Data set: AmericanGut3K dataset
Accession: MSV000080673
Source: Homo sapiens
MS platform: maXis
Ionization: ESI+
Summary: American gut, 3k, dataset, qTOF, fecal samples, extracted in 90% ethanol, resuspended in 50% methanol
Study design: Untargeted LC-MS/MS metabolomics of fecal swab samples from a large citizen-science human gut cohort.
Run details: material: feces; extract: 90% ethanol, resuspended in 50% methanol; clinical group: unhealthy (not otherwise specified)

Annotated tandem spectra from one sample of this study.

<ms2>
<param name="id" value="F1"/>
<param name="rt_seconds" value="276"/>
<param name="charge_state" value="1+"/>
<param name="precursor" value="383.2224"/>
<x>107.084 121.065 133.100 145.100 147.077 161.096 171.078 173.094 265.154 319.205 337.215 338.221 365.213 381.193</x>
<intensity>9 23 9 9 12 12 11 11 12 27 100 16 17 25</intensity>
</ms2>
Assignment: Ion formula C24H31O4+; adduct and structure open. Estimated probability 0.96.
Assigned peaks: 121.065 C8H9O+ | 145.100 C11H13+ | 161.096 C11H13O+ | 319.205 C23H27O+ (loss of CH2O2 + H2O) | 337.215 C23H29O2+ (loss of CH2O2) | 338.221 C23H30O2+•

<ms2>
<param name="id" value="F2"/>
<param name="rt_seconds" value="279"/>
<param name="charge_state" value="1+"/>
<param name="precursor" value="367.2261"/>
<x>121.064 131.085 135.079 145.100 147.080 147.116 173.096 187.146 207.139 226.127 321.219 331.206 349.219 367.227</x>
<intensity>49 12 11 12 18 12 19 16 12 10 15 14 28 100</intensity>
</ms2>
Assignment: Ion formula C24H31O3+; adduct and structure open. Likely class: Steroids and steroid derivatives. Estimated probability 1.00.
Assigned peaks: 121.064 C8H9O+ | 131.085 C10H11+ | 135.079 C9H11O+ | 145.100 C11H13+ | 147.080 C10H11O+ | 147.116 C11H15+ | 173.096 C12H13O+ (loss of C12H18O2) | 321.219 C23H29O+ (loss of CH2O2) | 331.206 C24H27O+ (loss of 2 H2O) | 367.227 C24H31O3+ (precursor)

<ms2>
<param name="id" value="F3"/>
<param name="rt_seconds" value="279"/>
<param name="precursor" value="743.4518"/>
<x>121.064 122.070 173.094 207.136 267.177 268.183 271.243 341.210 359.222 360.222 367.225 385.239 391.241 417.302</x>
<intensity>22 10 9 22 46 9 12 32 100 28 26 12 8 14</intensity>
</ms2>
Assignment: Unknown.

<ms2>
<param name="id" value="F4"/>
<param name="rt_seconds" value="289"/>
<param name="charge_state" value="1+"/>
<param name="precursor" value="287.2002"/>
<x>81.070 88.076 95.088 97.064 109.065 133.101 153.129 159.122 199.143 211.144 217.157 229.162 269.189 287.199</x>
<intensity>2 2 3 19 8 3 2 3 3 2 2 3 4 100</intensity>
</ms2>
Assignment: Ion formula C19H27O2+; adduct and structure open. Likely class: Steroids and steroid derivatives. Estimated probability 1.00.
Possible structures for C19H26O2 [M+H]+ (probability): CC1C2=CC(=O)CCC2(C)C2CCC3(C)C(=O)CCC3C12: 0.06 | CC1C(=O)CCC2C1CC1C2CCC2=CC(=O)CCC21C: 0.04 | not listed: 0.90
Assigned peaks: 81.070 C6H9+ | 97.064 C6H9O+ (loss of C13H18O) | 109.065 C7H9O+ (loss of C12H18O) | 133.101 C10H13+ (loss of C9H14O2) | 217.157 C15H21O+ (loss of C4H6O) | 269.189 C19H25O+ (loss of H2O) | 287.199 C19H27O2+ (precursor)

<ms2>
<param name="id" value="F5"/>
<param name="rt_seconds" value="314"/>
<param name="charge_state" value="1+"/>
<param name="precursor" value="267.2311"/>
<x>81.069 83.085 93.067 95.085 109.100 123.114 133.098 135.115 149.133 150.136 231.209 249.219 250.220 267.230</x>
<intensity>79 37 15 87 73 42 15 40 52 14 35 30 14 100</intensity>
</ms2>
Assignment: Ion formula C17H31O2+; adduct and structure open. Estimated probability 0.99.
Assigned peaks: 81.069 C6H9+ (loss of C11H22O2) | 83.085 C6H11+ (loss of C11H20O2) | 95.085 C7H11+ (loss of C10H20O2) | 109.100 C8H13+ (loss of C9H18O2) | 231.209 C17H27+ (loss of 2 H2O) | 249.219 C17H29O+ (loss of H2O) | 267.230 C17H31O2+ (precursor)

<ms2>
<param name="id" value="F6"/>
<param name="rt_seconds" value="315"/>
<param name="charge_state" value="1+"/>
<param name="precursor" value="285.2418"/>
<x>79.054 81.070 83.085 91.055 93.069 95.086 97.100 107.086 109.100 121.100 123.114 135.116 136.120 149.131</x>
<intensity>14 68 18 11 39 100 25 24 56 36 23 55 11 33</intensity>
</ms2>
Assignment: Ion formula C17H33O3+; adduct and structure open. Estimated probability 0.99.
Assigned peaks: 79.054 C6H7+ | 81.070 C6H9+ | 83.085 C6H11+ | 93.069 C7H9+ (loss of C10H24O3) | 95.086 C7H11+ (loss of C10H22O3) | 97.100 C7H13+ (loss of C10H20O3) | 109.100 C8H13+ (loss of C9H20O3) | 121.100 C9H13+ (loss of C8H20O3) | 135.116 C10H15+ (loss of C7H18O3) | 149.131 C11H17+ (loss of C6H16O3)

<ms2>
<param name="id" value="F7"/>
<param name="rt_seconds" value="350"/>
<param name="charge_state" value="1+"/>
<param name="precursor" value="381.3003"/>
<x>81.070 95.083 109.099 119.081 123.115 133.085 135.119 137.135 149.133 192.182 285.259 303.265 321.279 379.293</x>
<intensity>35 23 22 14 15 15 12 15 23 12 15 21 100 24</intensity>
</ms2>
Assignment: Ion formula C23H41O4+; adduct and structure open. Estimated probability 0.96.
Possible structures for C23H40O4 [M+H]+ (probability): Persin, CCCCCC=CCC=CCCCCCCCC(=O)CC(O)COC(C)=O: 0.29 | COC(=O)CC(C)CCC1C(C)(OC(C)=O)CCC2C(C)(C)CCCC21C: 0.07 | [(5E,12Z)-2-hydroxy-4-oxohenicosa-5,12-dienyl] acetate, CCCCCCCCC=CCCCCCC=CC(=O)CC(O)COC(C)=O: 0.07 | not listed: 0.57
Assigned peaks: 81.070 C6H9+ | 149.133 C11H17+ | 303.265 C21H35O+ (loss of C2H6O3) | 321.279 C21H37O2+ (loss of C2H4O2)

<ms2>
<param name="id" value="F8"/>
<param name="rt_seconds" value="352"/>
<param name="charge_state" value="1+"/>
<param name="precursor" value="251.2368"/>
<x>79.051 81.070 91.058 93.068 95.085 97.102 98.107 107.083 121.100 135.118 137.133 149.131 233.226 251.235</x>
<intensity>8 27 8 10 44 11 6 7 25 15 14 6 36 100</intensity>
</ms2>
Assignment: Ion formula C17H31O+; adduct and structure open. Estimated probability 1.00.
Assigned peaks: 81.070 C6H9+ (loss of C11H22O) | 95.085 C7H11+ (loss of C10H20O) | 97.102 C7H13+ (loss of C10H18O) | 121.100 C9H13+ (loss of C8H18O) | 149.131 C11H17+ (loss of C6H14O) | 233.226 C17H29+ (loss of H2O) | 251.235 C17H31O+ (precursor)

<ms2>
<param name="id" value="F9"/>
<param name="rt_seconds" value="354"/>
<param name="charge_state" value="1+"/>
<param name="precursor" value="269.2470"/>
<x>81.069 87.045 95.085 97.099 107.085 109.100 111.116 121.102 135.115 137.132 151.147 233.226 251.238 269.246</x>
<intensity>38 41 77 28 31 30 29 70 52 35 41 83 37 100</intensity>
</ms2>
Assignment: Ion formula C17H33O2+; adduct and structure open. Estimated probability 1.00.
Assigned peaks: 81.069 C6H9+ (loss of C11H24O2) | 95.085 C7H11+ (loss of C10H22O2) | 107.085 C8H11+ (loss of C9H22O2) | 109.100 C8H13+ (loss of C9H20O2) | 111.116 C8H15+ (loss of C9H18O2) | 135.115 C10H15+ (loss of C7H18O2) | 137.132 C10H17+ (loss of C7H16O2) | 151.147 C11H19+ (loss of C6H14O2) | 233.226 C17H29+ (loss of 2 H2O) | 269.246 C17H33O2+ (precursor)

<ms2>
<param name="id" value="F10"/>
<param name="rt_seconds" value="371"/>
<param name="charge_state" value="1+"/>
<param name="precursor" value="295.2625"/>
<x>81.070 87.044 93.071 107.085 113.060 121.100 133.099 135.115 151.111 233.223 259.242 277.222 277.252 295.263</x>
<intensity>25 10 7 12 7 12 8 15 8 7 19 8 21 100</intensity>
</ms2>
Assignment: Ion formula C19H35O2+; adduct and structure open. Estimated probability 0.99.
Assigned peaks: 81.070 C6H9+ | 87.044 C4H7O2+ | 107.085 C8H11+ (loss of C11H24O2) | 113.060 C6H9O2+ (loss of C13H26) | 121.100 C9H13+ (loss of C10H22O2) | 135.115 C10H15+ (loss of C9H20O2) | 151.111 C10H15O+ (loss of C9H20O) | 259.242 C19H31+ (loss of 2 H2O) | 277.252 C19H33O+ (loss of H2O) | 295.263 C19H35O2+ (precursor)

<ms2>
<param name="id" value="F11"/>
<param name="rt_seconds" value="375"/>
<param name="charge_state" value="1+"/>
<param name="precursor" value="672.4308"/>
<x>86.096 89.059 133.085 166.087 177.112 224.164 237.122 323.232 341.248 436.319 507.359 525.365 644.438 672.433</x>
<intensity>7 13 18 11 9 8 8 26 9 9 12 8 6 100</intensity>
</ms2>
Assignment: Ion C36H58N5O7+, likely [M+H]+ of C36H57N5O7; structure open. Likely class: Peptidomimetics. Estimated probability 0.98.
Assigned peaks: 86.096 C5H12N+ | 166.087 C9H12NO2+ | 224.164 C13H22NO2+ | 237.122 C12H17N2O3+ | 323.232 C18H31N2O3+ | 341.248 C23H33O2+ | 436.319 C29H42NO2+ | 644.438 C35H58N5O6+ (loss of CO) | 672.433 C36H58N5O7+ (precursor)

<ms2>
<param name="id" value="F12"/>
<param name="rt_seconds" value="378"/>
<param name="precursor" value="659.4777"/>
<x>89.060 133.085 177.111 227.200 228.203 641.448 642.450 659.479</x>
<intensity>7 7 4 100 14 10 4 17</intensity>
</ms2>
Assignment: No confident match or formula.

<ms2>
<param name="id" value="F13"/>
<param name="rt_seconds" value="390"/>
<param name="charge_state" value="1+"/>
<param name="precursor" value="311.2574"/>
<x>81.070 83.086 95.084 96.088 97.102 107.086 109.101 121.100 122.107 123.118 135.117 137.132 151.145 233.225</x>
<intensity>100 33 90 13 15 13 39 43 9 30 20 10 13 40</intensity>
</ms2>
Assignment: Ion formula C19H35O3+; adduct and structure open. Likely class: Fatty Acyls. Estimated probability 1.00.
Assigned peaks: 81.070 C6H9+ | 83.086 C6H11+ | 95.084 C7H11+ | 107.086 C8H11+ | 109.101 C8H13+ | 121.100 C9H13+ (loss of C10H22O3) | 135.117 C10H15+ (loss of C9H20O3) | 137.132 C10H17+ (loss of C9H18O3) | 233.225 C17H29+ (loss of C2H6O3)

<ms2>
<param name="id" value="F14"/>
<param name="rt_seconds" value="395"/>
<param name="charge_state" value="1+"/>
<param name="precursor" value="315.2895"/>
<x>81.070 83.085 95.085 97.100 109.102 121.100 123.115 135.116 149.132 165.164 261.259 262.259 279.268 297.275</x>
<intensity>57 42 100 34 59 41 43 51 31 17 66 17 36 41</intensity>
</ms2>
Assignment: Ion C19H39O3+, likely [M+H]+ of C19H38O3; structure open. Estimated probability 0.92.
Assigned peaks: 81.070 C6H9+ | 83.085 C6H11+ | 95.085 C7H11+ | 97.100 C7H13+ | 109.102 C8H13+ | 121.100 C9H13+ (loss of C10H26O3) | 135.116 C10H15+ (loss of C9H24O3) | 149.132 C11H17+ (loss of C8H22O3) | 165.164 C12H21+ (loss of C7H18O3) | 279.268 C19H35O+ (loss of 2 H2O)

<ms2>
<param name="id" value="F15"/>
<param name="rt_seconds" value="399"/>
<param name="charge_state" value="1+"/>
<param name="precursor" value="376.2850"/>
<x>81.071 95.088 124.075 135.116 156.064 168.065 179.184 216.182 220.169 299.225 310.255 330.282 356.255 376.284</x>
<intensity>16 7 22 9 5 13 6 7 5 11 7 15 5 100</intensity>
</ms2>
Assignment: Ion formula C23H38NO3+; adduct and structure open. Estimated probability 0.96.
Assigned peaks: 81.071 C6H9+ | 124.075 C7H10NO+ | 135.116 C10H15+ | 156.064 C7H10NO3+ | 168.065 C8H10NO3+ | 220.169 C14H22NO+ (loss of C9H16O2) | 299.225 C20H29NO+• | 376.284 C23H38NO3+ (precursor)

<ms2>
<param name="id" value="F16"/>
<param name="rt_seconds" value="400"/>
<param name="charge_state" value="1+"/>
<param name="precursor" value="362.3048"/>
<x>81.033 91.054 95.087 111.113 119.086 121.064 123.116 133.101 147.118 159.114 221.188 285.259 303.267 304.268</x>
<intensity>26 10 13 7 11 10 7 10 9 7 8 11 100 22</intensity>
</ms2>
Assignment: Ion formula C23H40NO2+; adduct and structure open. Estimated probability 0.90.
Assigned peaks: 81.033 C5H5O+ | 91.054 C7H7+ | 119.086 C9H11+ | 121.064 C8H9O+ | 123.116 C9H15+ | 133.101 C10H13+ | 221.188 C15H25O+ (loss of C8H15NO) | 303.267 C21H35O+ (loss of C2H5NO)

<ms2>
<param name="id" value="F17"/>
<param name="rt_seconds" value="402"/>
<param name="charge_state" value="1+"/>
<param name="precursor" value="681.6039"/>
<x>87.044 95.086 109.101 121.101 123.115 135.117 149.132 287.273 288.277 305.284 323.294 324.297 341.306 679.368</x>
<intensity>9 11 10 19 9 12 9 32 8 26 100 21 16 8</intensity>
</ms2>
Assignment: Ion formula C42H81O6+; adduct and structure open. Estimated probability 0.98.
Assigned peaks: 87.044 C4H7O2+ | 95.086 C7H11+ | 109.101 C8H13+ | 121.101 C9H13+ | 135.117 C10H15+ | 149.132 C11H17+ | 287.273 C21H35+ | 305.284 C21H37O+ | 323.294 C21H39O2+ | 341.306 C21H41O3+

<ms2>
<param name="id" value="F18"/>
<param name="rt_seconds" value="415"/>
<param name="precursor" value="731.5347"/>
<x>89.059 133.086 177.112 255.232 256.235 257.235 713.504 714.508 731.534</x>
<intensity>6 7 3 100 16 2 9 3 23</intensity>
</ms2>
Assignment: No annotation.

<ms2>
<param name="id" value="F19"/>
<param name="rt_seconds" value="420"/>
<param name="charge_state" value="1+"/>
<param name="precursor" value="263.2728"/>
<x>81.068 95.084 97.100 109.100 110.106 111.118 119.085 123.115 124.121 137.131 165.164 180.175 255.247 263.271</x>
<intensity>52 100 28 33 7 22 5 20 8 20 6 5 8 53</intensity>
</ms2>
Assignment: Ion formula C19H35+; adduct and structure open. This ion alone may not settle the call. Estimated probability 0.95.
Assigned peaks: 95.084 C7H11+ (loss of C12H24) | 97.100 C7H13+ (loss of C12H22) | 109.100 C8H13+ (loss of C11H22) | 137.131 C10H17+ (loss of C9H18) | 165.164 C12H21+ (loss of C7H14) | 263.271 C19H35+ (precursor)

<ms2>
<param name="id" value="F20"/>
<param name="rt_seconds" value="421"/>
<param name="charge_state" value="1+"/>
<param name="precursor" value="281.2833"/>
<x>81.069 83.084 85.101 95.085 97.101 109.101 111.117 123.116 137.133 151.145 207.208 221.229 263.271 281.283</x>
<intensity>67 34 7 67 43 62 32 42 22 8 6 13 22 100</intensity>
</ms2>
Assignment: Ion formula C19H37O+; adduct and structure open. Estimated probability 1.00.
Assigned peaks: 81.069 C6H9+ | 83.084 C6H11+ (loss of C13H26O) | 85.101 C6H13+ (loss of C13H24O) | 95.085 C7H11+ (loss of C12H26O) | 97.101 C7H13+ (loss of C12H24O) | 109.101 C8H13+ (loss of C11H24O) | 111.117 C8H15+ (loss of C11H22O) | 123.116 C9H15+ (loss of C10H22O) | 137.133 C10H17+ (loss of C9H20O) | 263.271 C19H35+ (loss of H2O) | 281.283 C19H37O+ (precursor)

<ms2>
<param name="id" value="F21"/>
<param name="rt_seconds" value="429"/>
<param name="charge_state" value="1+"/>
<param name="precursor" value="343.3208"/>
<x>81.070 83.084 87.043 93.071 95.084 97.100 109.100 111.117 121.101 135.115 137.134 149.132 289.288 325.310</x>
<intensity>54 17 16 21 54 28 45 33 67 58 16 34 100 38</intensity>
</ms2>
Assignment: Ion C21H43O3+, likely [M+H]+ of C21H42O3; structure open. Likely class: Fatty Acyls. Estimated probability 0.98.
Assigned peaks: 81.070 C6H9+ | 87.043 C4H7O2+ | 97.100 C7H13+ | 109.100 C8H13+ | 111.117 C8H15+ | 121.101 C9H13+ | 135.115 C10H15+ | 149.132 C11H17+ (loss of C10H26O3) | 289.288 C21H37+ (loss of 3 H2O) | 325.310 C21H41O2+ (loss of H2O)

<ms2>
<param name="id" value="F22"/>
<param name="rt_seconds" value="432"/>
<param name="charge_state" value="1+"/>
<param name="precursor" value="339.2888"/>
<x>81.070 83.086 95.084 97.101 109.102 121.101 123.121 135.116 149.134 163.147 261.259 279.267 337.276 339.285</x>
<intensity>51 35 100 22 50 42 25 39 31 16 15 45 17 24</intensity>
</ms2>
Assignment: Ion formula C21H39O3+; adduct and structure open. Likely class: Fatty Acyls. Estimated probability 1.00.
Assigned peaks: 81.070 C6H9+ | 95.084 C7H11+ | 97.101 C7H13+ | 121.101 C9H13+ | 135.116 C10H15+ | 163.147 C12H19+ (loss of C9H20O3) | 279.267 C19H35O+ (loss of C2H4O2) | 339.285 C21H39O3+ (precursor)

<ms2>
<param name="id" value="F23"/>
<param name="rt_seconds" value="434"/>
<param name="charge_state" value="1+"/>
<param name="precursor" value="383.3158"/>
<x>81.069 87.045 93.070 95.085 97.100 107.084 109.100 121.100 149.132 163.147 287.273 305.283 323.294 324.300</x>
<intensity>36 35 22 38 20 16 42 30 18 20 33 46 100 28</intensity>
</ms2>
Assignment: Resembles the [M+H]+ spectrum of Avocadene 2-acetate (C=CCCCCCCCCCCCC(O)CC(CO)OC(C)=O, m/z 329.2686); the precursor differs by +C4H6. Formula C23H42O4, [M+H]+. The scaffold is a hypothesis.
Assigned peaks: 81.069 C6H9+ | 93.070 C7H9+ | 95.085 C7H11+ | 97.100 C7H13+ | 107.084 C8H11+ | 109.100 C8H13+ | 121.100 C9H13+ | 149.132 C11H17+ | 163.147 C12H19+ | 287.273 C21H35+ (loss of C2H8O4) | 305.283 C21H37O+ (loss of C2H6O3) | 323.294 C21H39O2+ (loss of C2H4O2)

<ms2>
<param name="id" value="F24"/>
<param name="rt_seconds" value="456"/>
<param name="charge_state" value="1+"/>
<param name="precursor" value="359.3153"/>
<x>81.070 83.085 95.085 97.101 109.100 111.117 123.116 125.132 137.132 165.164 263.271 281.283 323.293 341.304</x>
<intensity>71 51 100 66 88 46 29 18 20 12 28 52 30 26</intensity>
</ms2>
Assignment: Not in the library, but it fragments like Avocadene 2-acetate (C=CCCCCCCCCCCCC(O)CC(CO)OC(C)=O) offset by +30.0470 = +C2H6. Likely C21H42O4, observed as [M+H]+. The scaffold is a hypothesis.
Assigned peaks: 81.070 C6H9+ | 83.085 C6H11+ | 95.085 C7H11+ | 97.101 C7H13+ | 109.100 C8H13+ | 111.117 C8H15+ | 123.116 C9H15+ | 125.132 C9H17+ | 137.132 C10H17+ | 165.164 C12H21+ (loss of C9H22O4) | 263.271 C19H35+ (loss of C2H8O4) | 281.283 C19H37O+ (loss of C2H6O3)

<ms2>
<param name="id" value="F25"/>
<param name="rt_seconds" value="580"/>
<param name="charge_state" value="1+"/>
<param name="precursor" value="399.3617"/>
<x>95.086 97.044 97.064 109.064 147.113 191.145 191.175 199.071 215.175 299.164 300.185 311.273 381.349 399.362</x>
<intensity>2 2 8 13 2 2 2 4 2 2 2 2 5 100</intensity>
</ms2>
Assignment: Ion formula C28H47O+; adduct and structure open. Likely class: Steroids and steroid derivatives. Estimated probability 0.99.
Possible structures for C28H46O [M+H]+ (probability): CCC(C)CCCC(C)C1CCC2C3CCC4=CC(=O)CCC4(C)C3CCC12C: 0.36 | campest-4-en-3-one, CC(C)C(C)CCC(C)C1CCC2C3CCC4=CC(=O)CCC4(C)C3CCC12C: 0.07 | CCC(CCCC(C)C)C1CCC2C3CCC4=CC(=O)CCC4(C)C3CCC12C: 0.06 | CC(C)CCCC(C)C1CCC2C3C(C)CC4=CC(=O)CCC4(C)C3CCC12C: 0.05 | not listed: 0.46
Assigned peaks: 95.086 C7H11+ | 97.064 C6H9O+ | 109.064 C7H9O+ | 311.273 C23H35+ (loss of C5H12O) | 381.349 C28H45+ (loss of H2O) | 399.362 C28H47O+ (precursor)

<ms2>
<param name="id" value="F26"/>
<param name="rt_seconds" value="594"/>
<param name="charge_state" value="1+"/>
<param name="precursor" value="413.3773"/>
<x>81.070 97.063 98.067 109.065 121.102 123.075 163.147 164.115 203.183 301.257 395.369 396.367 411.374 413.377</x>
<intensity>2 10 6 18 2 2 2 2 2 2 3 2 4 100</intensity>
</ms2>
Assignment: Ion formula C29H49O+; adduct and structure open. Likely class: Steroids and steroid derivatives. Estimated probability 0.98.
Possible structures for C29H48O [M+H]+ (probability): CC(C)CCCC(C)C1CCC2C3C(CCC12C)C1(C)CCC(=O)C=C1CC3(C)C: 0.07 | CCC1CC2=CC(=O)CCC2(C)C2CCC3(C)C(C(C)CCCC(C)C)CCC3C12: 0.07 | not listed: 0.86
Assigned peaks: 81.070 C6H9+ | 97.063 C6H9O+ | 109.065 C7H9O+ | 163.147 C12H19+
